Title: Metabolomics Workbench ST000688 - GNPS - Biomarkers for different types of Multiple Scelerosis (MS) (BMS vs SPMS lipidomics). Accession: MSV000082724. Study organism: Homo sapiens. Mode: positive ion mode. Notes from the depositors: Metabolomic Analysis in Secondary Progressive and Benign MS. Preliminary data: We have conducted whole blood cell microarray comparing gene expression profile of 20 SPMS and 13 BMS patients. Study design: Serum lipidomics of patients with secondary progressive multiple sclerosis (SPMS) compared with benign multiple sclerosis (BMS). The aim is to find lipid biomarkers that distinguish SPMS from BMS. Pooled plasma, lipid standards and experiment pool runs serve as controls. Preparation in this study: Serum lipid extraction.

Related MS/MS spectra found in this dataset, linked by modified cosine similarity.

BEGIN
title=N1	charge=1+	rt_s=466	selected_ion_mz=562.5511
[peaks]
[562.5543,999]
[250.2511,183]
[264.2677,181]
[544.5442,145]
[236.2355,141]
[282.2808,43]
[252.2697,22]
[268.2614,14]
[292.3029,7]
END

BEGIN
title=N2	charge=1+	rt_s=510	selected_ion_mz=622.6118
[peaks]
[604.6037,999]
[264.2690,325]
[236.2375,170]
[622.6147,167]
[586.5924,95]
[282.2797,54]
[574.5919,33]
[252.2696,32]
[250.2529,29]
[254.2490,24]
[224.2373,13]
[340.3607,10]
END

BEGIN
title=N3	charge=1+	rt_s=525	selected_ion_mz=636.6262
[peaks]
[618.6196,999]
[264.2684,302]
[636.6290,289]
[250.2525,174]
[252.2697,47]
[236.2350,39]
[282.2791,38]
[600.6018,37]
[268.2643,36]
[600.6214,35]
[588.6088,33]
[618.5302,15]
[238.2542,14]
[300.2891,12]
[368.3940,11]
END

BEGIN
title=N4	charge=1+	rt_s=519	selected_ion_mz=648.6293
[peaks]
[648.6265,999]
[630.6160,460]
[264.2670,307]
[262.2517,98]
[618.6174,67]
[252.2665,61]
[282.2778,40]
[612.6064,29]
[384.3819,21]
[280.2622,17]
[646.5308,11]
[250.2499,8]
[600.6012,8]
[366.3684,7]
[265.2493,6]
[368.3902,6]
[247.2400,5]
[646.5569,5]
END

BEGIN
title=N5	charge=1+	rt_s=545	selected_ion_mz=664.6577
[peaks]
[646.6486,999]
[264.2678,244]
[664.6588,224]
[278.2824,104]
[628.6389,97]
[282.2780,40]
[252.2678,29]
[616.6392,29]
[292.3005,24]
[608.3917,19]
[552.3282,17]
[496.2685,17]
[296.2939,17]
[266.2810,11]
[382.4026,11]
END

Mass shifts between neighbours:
N2 to N3: +14.0144, +CH2
N3 to N5: +28.0316, +C2H4
N1 to N3: +74.0750, +C4H10O
N2 to N4: +26.0176, +C2H2

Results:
N3: Cer 41:1;O2, C41H81NO3, [M+H]+; ceramide by its class-specific fragments. Only the total of carbons and double bonds is known.
N2: Lipid: Cer 40:1;O2 (C40H79NO3, [M+H]+).
N5: Likely formula C43H85NO3 ([M+H]+, ion C43H86NO3+). Class: Sphingolipids.
N1: Likely formula C37H73NO3 ([M+H-H2O]+, ion C37H72NO2+).
N4: Fragments are those of a ceramide. Mass fits Cer 42:2;O2, C42H81NO3, as [M+H]+. Sum composition; the individual chains are not resolved.
